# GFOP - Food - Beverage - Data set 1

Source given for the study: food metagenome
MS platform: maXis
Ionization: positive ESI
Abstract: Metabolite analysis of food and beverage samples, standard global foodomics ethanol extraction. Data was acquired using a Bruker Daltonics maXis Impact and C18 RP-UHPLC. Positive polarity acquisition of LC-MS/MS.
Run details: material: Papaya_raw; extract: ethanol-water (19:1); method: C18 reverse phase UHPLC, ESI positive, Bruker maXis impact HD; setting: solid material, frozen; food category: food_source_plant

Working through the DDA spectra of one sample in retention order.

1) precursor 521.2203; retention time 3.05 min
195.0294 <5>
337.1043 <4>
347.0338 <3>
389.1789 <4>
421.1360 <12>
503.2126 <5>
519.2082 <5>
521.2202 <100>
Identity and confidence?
Level 4: C26H26F2N8O2 | [M+H]+.
Assigned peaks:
421.1360 = C22H17F2N5O2+•
503.2126 = C26H25F2N8O+ (loss of H2O)
521.2202 = C26H27F2N8O2+ (precursor)

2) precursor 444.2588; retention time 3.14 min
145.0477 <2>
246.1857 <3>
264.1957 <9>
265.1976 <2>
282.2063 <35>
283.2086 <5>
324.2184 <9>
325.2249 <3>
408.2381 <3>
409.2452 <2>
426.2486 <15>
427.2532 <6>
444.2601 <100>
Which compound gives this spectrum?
C22H38NO8+; most likely C22H37NO8 as [M+H]+. No structure assigned. Estimated probability 0.94.
Assigned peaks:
246.1857 = C16H24NO+
264.1957 = C16H26NO2+
282.2063 = C16H28NO3+
408.2381 = C22H34NO6+ (loss of 2 H2O)
426.2486 = C22H36NO7+ (loss of H2O)
444.2601 = C22H38NO8+ (precursor)

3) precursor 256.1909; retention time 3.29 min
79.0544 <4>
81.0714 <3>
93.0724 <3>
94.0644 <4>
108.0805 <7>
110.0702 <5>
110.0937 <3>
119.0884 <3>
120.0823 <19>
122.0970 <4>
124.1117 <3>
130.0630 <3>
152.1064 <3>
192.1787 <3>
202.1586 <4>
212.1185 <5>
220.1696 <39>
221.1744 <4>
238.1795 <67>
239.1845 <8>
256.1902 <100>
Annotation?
C14H26NO3+; most likely C14H25NO3 as [M+H]+. No structure assigned. Estimated probability 0.91.
Assigned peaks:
79.0544 = C6H7+
94.0644 = C6H8N+
108.0805 = C7H10N+
122.0970 = C8H12N+
124.1117 = C8H14N+
152.1064 = C9H14NO+
202.1586 = C14H20N+ (loss of 3 H2O)
220.1696 = C14H22NO+ (loss of 2 H2O)
238.1795 = C14H24NO2+ (loss of H2O)
256.1902 = C14H26NO3+ (precursor)

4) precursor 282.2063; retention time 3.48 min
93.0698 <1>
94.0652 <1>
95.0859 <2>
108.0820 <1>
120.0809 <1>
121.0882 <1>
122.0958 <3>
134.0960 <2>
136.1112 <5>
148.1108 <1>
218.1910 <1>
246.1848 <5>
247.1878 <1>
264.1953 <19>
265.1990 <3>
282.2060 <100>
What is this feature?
C16H28NO3+; most likely C16H27NO3 as [M+H]+. No structure assigned. Estimated probability 0.72.
Assigned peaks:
93.0698 = C7H9+
94.0652 = C6H8N+
95.0859 = C7H11+
120.0809 = C8H10N+
122.0958 = C8H12N+
134.0960 = C9H12N+
136.1112 = C9H14N+
148.1108 = C10H14N+
218.1910 = C15H24N+ (loss of CH2O2 + H2O)
246.1848 = C16H24NO+ (loss of 2 H2O)
264.1953 = C16H26NO2+ (loss of H2O)
282.2060 = C16H28NO3+ (precursor)

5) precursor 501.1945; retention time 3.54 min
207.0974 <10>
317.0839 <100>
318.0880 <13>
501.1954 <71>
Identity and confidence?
C21H34NaO12+; most likely C21H34O12 as [M+Na]+. No structure assigned. Estimated probability 0.97.
Ranked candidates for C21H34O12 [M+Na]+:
CC(C)(O)C1CC=C(C(=O)OC2OC(COC3OCC(O)C(O)C3O)C(O)C(O)C2O)CC1 (0.16)
something else (0.84)
Assigned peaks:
207.0974 = C10H16NaO3+
317.0839 = C11H18NaO9+
501.1954 = C21H34NaO12+ (precursor)

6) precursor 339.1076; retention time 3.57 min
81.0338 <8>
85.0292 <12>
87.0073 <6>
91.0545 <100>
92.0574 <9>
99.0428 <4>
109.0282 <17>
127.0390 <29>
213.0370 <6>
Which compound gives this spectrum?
Ion formula C16H19O8+; adduct and structure open. Estimated probability 1.00.
Ranked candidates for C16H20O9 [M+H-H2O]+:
O=C(O)CC(=O)OCC1OC(OCc2ccccc2)C(O)C(O)C1O (0.30)
something else (0.70)
Assigned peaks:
81.0338 = C5H5O+
85.0292 = C4H5O2+
87.0073 = C3H3O3+
91.0545 = C7H7+
99.0428 = C5H7O2+
109.0282 = C6H5O2+
127.0390 = C6H7O3+

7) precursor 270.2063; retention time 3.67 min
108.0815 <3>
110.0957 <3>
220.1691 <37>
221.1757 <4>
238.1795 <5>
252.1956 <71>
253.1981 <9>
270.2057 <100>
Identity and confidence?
C15H28NO3+; most likely C15H27NO3 as [M+H]+. No structure assigned. Estimated probability 0.96.
Assigned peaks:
108.0815 = C7H10N+
110.0957 = C7H12N+
220.1691 = C14H22NO+ (loss of CH6O2)
238.1795 = C14H24NO2+ (loss of CH4O)
252.1956 = C15H26NO2+ (loss of H2O)
270.2057 = C15H28NO3+ (precursor)

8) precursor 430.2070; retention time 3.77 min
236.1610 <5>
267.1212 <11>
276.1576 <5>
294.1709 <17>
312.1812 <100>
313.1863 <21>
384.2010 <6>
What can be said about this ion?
Unassigned.

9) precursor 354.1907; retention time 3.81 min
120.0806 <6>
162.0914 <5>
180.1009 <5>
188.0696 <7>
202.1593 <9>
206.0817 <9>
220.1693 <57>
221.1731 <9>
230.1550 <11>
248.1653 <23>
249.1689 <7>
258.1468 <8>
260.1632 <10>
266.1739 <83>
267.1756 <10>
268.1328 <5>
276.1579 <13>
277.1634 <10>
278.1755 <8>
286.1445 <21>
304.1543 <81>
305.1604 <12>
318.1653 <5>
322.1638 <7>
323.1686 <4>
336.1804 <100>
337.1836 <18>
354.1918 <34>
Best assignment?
C18H28NO6+; most likely C18H27NO6 as [M+H]+. No structure assigned. Estimated probability 0.82.
Assigned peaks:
120.0806 = C8H10N+
162.0914 = C10H12NO+
180.1009 = C10H14NO2+
188.0696 = C11H10NO2+
202.1593 = C14H20N+
206.0817 = C11H12NO3+
220.1693 = C14H22NO+
248.1653 = C15H22NO2+
258.1468 = C16H20NO2+ (loss of C2H8O4)
260.1632 = C16H22NO2+ (loss of C2H6O4)
266.1739 = C15H24NO3+ (loss of C3H4O3)
268.1328 = C17H18NO2+ (loss of CH10O4)
276.1579 = C16H22NO3+ (loss of C2H6O3)
277.1634 = C13H25O6+ (loss of C5H3N)
278.1755 = C16H24NO3+ (loss of C2H4O3)
286.1445 = C17H20NO3+ (loss of CH8O3)
304.1543 = C17H22NO4+ (loss of CH6O2)
322.1638 = C17H24NO5+ (loss of CH4O)
336.1804 = C18H26NO5+ (loss of H2O)
354.1918 = C18H28NO6+ (precursor)

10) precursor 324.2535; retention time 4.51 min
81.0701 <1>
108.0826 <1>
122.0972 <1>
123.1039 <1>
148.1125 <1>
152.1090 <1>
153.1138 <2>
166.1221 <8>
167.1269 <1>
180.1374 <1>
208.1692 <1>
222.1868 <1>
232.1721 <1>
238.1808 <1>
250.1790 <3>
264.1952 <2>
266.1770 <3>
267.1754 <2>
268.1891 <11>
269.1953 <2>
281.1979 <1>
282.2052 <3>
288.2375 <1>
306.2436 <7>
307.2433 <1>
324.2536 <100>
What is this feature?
C19H34NO3+; most likely C19H33NO3 as [M+H]+. No structure assigned. Estimated probability 0.88.
Assigned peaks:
81.0701 = C6H9+
148.1125 = C10H14N+
166.1221 = C10H16NO+
180.1374 = C11H18NO+
208.1692 = C13H22NO+
238.1808 = C14H24NO2+ (loss of C5H10O)
250.1790 = C15H24NO2+ (loss of C4H10O)
264.1952 = C16H26NO2+ (loss of C3H8O)
268.1891 = C15H26NO3+ (loss of C4H8)
281.1979 = C16H27NO3+•
282.2052 = C16H28NO3+ (loss of C3H6)
306.2436 = C19H32NO2+ (loss of H2O)
324.2536 = C19H34NO3+ (precursor)

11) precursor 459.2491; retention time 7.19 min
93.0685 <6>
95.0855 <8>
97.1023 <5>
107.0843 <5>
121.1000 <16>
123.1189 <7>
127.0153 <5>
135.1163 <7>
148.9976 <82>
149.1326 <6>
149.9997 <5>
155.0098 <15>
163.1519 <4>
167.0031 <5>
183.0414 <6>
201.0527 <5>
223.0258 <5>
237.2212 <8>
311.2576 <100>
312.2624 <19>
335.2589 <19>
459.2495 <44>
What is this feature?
C21H41NaO7P+; most likely C21H41O7P as [M+Na]+. No structure assigned. Likely class: Glycerophospholipids. Estimated probability 0.93.
Ranked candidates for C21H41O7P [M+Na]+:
CCCCCCC=CCCCCCCCC(=O)OCC(O)COP(=O)(O)OCC (in silico) (0.13)
CCCCCCC=CCCCCCCCC(=O)OCC(O)COP(=O)(OC)OC (in silico) (0.06)
something else (0.81)
Assigned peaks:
95.0855 = C7H11+
107.0843 = C8H11+
121.1000 = C9H13+
135.1163 = C10H15+
148.9976 = C2H7NaO4P+
149.1326 = C11H17+
237.2212 = C16H29O+
311.2576 = C19H35O3+
459.2495 = C21H41NaO7P+ (precursor)

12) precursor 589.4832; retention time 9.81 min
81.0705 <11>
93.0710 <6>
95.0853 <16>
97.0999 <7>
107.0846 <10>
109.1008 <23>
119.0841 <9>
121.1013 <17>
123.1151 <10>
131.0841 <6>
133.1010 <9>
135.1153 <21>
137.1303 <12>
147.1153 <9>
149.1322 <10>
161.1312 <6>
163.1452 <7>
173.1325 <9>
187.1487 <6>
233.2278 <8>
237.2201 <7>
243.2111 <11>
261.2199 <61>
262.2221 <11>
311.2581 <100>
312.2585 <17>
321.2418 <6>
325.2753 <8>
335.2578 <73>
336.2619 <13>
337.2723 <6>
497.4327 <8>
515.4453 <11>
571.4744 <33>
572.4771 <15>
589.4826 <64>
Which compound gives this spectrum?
Ion formula C37H65O5+; adduct and structure open. Likely class: Glycerolipids. Estimated probability 1.00.
Assigned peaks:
81.0705 = C6H9+
95.0853 = C7H11+
107.0846 = C8H11+
109.1008 = C8H13+
121.1013 = C9H13+
133.1010 = C10H13+
149.1322 = C11H17+
161.1312 = C12H17+
173.1325 = C13H17+
187.1487 = C14H19+
237.2201 = C16H29O+
243.2111 = C18H27+
261.2199 = C18H29O+
311.2581 = C19H35O3+
321.2418 = C20H33O3+
335.2578 = C21H35O3+
337.2723 = C21H37O3+
497.4327 = C34H57O2+ (loss of C3H8O3)
515.4453 = C34H59O3+ (loss of C3H6O2)
571.4744 = C37H63O4+ (loss of H2O)
589.4826 = C37H65O5+ (precursor)

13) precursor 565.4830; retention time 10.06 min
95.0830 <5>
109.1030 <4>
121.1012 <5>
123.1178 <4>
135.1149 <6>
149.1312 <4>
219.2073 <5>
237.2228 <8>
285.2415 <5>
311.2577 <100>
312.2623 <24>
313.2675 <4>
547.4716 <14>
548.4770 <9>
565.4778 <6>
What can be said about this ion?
C35H65O5+; most likely C35H64O5 as [M+H]+. No structure assigned. Likely class: Glycerolipids. Estimated probability 0.99.
Assigned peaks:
121.1012 = C9H13+
149.1312 = C11H17+
285.2415 = C17H33O3+
311.2577 = C19H35O3+
547.4716 = C35H63O4+ (loss of H2O)
565.4778 = C35H65O5+ (precursor)

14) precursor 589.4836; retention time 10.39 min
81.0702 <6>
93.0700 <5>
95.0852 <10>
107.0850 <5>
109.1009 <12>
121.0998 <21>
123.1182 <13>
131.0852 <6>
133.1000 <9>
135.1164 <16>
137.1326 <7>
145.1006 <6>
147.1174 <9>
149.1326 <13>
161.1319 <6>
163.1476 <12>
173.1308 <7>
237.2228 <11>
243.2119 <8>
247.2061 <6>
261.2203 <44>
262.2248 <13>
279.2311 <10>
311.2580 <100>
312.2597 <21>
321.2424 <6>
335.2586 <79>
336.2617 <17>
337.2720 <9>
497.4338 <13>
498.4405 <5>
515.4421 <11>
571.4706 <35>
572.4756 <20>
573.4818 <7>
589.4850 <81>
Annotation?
Ion formula C37H65O5+; adduct and structure open. Likely class: Glycerolipids. Estimated probability 1.00.
Assigned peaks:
81.0702 = C6H9+
93.0700 = C7H9+
95.0852 = C7H11+
107.0850 = C8H11+
109.1009 = C8H13+
131.0852 = C10H11+
133.1000 = C10H13+
135.1164 = C10H15+
137.1326 = C10H17+
145.1006 = C11H13+
147.1174 = C11H15+
149.1326 = C11H17+
161.1319 = C12H17+
163.1476 = C12H19+
247.2061 = C17H27O+
261.2203 = C18H29O+
279.2311 = C18H31O2+
311.2580 = C19H35O3+
321.2424 = C20H33O3+
335.2586 = C21H35O3+
337.2720 = C21H37O3+
497.4338 = C34H57O2+ (loss of C3H8O3)
515.4421 = C34H59O3+ (loss of C3H6O2)
571.4706 = C37H63O4+ (loss of H2O)
572.4756 = C37H64O4+•
589.4850 = C37H65O5+ (precursor)

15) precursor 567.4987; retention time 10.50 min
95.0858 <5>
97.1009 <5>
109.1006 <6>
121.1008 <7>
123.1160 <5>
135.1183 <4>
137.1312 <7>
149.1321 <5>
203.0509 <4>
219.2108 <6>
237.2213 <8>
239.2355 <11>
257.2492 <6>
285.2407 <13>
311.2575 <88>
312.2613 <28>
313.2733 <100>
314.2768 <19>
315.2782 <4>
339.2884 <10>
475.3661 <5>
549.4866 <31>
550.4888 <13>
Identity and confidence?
C35H67O5+; most likely C35H66O5 as [M+H]+. No structure assigned. Likely class: Glycerolipids. Estimated probability 0.98.
Assigned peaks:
95.0858 = C7H11+
97.1009 = C7H13+
109.1006 = C8H13+
121.1008 = C9H13+
123.1160 = C9H15+
137.1312 = C10H17+
149.1321 = C11H17+
219.2108 = C16H27+
237.2213 = C16H29O+
239.2355 = C16H31O+
285.2407 = C17H33O3+
311.2575 = C19H35O3+
313.2733 = C19H37O3+
339.2884 = C21H39O3+
549.4866 = C35H65O4+ (loss of H2O)
